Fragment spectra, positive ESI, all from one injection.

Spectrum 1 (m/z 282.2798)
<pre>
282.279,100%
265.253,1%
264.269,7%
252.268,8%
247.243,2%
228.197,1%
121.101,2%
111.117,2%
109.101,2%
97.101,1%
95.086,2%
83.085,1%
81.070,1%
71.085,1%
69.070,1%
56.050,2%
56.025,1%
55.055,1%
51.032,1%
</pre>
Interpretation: Ion formula C18H36NO+; adduct and structure open.
Assigned peaks: 282.279 C18H36NO+ precursor; 265.253 C18H33O+ loss of NH3; 264.269 C18H34N+ loss of H2O; 252.268 C17H34N+ loss of CH2O; 247.243 C18H31+ loss of H2O + NH3; 121.101 C9H13+; 111.117 C8H15+; 109.101 C8H13+; 97.101 C7H13+; 95.086 C7H11+; 83.085 C6H11+; 81.070 C6H9+; 71.085 C5H11+; 69.070 C5H9+; 56.050 C3H6N+; 55.055 C4H7+

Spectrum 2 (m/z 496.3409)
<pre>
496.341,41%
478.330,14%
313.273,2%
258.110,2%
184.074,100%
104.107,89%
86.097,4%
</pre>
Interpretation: lysophosphatidylcholine; LPC 16:0; C24H50NO7P; [M+H]+. Branching and the place of the chain on the backbone are not determined.
Assigned peaks: 496.341 C24H51NO7P+ precursor; 478.330 C24H49NO6P+ loss of H2O; 184.074 C5H15NO4P+; 104.107 C5H14NO+; 86.097 C5H12N+

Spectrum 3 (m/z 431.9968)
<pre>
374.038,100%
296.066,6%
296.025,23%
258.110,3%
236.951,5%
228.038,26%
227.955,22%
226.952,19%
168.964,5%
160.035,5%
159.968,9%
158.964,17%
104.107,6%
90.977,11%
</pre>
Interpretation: Not annotated.

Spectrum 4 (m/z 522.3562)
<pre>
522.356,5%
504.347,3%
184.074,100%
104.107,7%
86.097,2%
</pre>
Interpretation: Ion formula C26H53NO7P+; adduct and structure open. Likely class: Glycerophospholipids.
Assigned peaks: 522.356 C26H53NO7P+ precursor; 184.074 C5H15NO4P+; 104.107 C5H14NO+

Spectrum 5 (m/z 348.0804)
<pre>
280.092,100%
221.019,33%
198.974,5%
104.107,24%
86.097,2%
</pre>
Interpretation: Formula C16H14FN3O3S ([M+H]+), rings plus double bonds: 11. No structure assigned.
Assigned peaks: 221.019 C10H6FN2OS+

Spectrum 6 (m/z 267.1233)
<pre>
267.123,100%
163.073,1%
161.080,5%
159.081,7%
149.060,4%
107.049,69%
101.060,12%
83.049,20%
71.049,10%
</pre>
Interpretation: Ion formula C14H19O5+; adduct and structure open.
Assigned peaks: 267.123 C14H19O5+ precursor; 161.080 C7H13O4+; 159.081 C11H11O+; 149.060 C9H9O2+; 107.049 C7H7O+; 101.060 C5H9O2+; 83.049 C5H7O+; 71.049 C4H7O+

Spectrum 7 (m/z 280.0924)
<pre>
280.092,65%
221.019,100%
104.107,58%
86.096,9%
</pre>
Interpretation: [M+Na]+ of C8H20NO6P: Glycero-3-phosphocholine, C[N+](C)(C)CCOP(=O)([O-])OCC(O)CO. Likely class: Glycerophospholipids.
Assigned peaks: 280.092 C8H20NNaO6P+ precursor; 221.019 C5H11NaO6P+ (*CCOP(=O)([O-])OCC(O)CO); 104.107 C5H14NO+ choline; 86.096 C5H12N+
Chance of each structure for C8H20NO6P [M+Na]+: 98% Glycero-3-phosphocholine, C[N+](C)(C)CCOP(=O)([O-])OCC(O)CO; 2% none of these

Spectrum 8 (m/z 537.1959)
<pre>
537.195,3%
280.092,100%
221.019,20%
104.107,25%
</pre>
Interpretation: Ion formula C16H40N2NaO12P2+; adduct and structure open. Likely class: Glycerophospholipids.
Assigned peaks: 537.195 C16H40N2NaO12P2+ precursor; 280.092 C8H20NNaO6P+; 104.107 C5H14NO+

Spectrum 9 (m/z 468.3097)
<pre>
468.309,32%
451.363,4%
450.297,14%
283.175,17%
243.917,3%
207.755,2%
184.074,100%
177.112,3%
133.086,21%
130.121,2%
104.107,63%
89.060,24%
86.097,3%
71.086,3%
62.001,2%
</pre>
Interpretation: Lipid: LPC 14:0 (C22H46NO7P, [M+H]+).
Assigned peaks: 468.309 C22H47NO7P+ precursor; 450.297 C22H45NO6P+ loss of H2O; 184.074 C5H15NO4P+; 133.086 C6H13O3+; 104.107 C5H14NO+; 89.060 C4H9O2+

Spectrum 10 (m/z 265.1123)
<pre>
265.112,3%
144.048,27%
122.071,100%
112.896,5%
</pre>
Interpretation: Ion formula C12H17N4OS+; adduct and structure open. Likely class: Diazines.
Assigned peaks: 265.112 C12H17N4OS+ precursor; 144.048 C6H10NOS+; 122.071 C6H8N3+

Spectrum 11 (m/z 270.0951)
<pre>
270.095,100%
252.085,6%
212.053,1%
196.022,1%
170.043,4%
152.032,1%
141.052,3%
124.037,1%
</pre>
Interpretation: Likely formula C10H17NO6 ([M+Na]+, ion C10H17NNaO6+). Likely class: Carboxylic acids and derivatives.
Assigned peaks: 270.095 C10H17NNaO6+ precursor; 252.085 C10H15NNaO5+ loss of H2O; 212.053 C7H11NNaO5+ loss of C3H6O; 196.022 C6H7NNaO5+ loss of C4H10O; 170.043 C5H9NNaO4+; 152.032 C5H7NNaO3+; 141.052 C5H10NaO3+; 124.037 C4H7NNaO2+
Chance of each structure for C10H17NO6 [M+Na]+: 45% 2-[(3-hydroxy-3-methylbutanoyl)amino]pentanedioic acid, CC(C)(O)CC(=O)NC(CCC(=O)O)C(=O)O; 5% 3-hydroxypentanoyl glutamic acid, CCC(O)CC(=O)NC(CCC(=O)O)C(=O)O (in silico); 50% none of these

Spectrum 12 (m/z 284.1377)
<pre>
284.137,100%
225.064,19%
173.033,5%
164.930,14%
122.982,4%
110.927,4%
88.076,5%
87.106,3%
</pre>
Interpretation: Ion formula C11H23KN3O3+; adduct and structure open. Another ion of the same compound would help confirm this.
Assigned peaks: 284.137 C11H23KN3O3+ precursor; 225.064 C8H14KN2O3+ loss of C3H9N; 173.033 C4H10KN2O3+; 88.076 C4H10NO+

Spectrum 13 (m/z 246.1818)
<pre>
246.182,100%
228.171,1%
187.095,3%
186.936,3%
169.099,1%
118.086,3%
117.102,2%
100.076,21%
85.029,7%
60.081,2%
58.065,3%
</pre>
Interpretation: Ion formula C11H24N3O3+; adduct and structure open. Likely class: Carboxylic acids and derivatives.
Assigned peaks: 246.182 C11H24N3O3+ precursor; 118.086 C5H12NO2+; 117.102 C5H13N2O+; 100.076 C5H10NO+; 85.029 C4H5O2+; 60.081 C3H10N+; 58.065 C3H8N+
Chance of each structure for C11H24N3O3 [M]+: 22% C[N+](C)(C)CC(=O)NCCCCC(N)C(=O)O; 12% C[N+](C)(C)CC(=O)NC(CCCCN)C(=O)O (in silico); 66% none of these

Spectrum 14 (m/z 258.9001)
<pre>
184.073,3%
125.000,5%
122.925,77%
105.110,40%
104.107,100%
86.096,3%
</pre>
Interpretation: Unassigned.

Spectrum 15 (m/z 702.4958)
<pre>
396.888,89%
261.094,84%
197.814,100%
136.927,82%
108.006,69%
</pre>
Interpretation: Unassigned.

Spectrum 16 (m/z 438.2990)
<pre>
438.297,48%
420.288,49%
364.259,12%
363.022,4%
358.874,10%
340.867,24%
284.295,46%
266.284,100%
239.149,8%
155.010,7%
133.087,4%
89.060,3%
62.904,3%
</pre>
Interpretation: C21H44NO6P, [M+H]+: LPE O-16:1 or an isomer (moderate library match). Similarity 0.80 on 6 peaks.
Assigned peaks: 438.297 C21H45NO6P+ precursor; 420.288 C21H43NO5P+ loss of H2O; 284.295 C18H38NO+; 266.284 C18H36N+; 155.010 C3H8O5P+

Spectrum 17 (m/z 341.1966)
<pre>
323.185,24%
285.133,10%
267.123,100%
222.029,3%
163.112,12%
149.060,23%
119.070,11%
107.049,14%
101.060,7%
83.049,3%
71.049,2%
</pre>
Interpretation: Ion formula C18H29O6+; adduct and structure open. Likely class: Benzene and substituted derivatives.
Assigned peaks: 323.185 C18H27O5+ loss of H2O; 285.133 C14H21O6+ loss of C4H8; 267.123 C14H19O5+ loss of C4H10O; 163.112 C11H15O+; 149.060 C9H9O2+; 119.070 C5H11O3+; 107.049 C7H7O+; 101.060 C5H9O2+

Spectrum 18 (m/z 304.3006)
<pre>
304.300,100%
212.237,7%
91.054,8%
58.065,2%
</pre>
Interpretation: Benzododecinium, CCCCCCCCCCCC[N+](C)(C)Cc1ccccc1 or a close isomer (C21H38N, [M]+). Likely class: Benzene and substituted derivatives.
Assigned peaks: 304.300 C21H38N+ precursor; 212.237 C14H30N+ loss of C7H8; 91.054 C7H7+; 58.065 C3H8N+
Chance of each structure for C21H38N [M]+: 97% Benzododecinium, CCCCCCCCCCCC[N+](C)(C)Cc1ccccc1; 3% none of these

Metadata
Source: Homo sapiens
Instrument: Thermo Q Exactive Orbitrap
Study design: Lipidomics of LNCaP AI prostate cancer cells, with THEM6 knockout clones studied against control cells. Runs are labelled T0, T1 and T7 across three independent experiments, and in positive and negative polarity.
Strain: LNCaP AI
Material: LNCaP AI cells
Method: positive polarity, reversed-phase C18
Extract: butanol-methanol (1:1)
This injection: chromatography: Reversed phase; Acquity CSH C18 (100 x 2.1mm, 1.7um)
Dataset: THEM6-mediated lipid remodelling sustains stress resistance in cancer
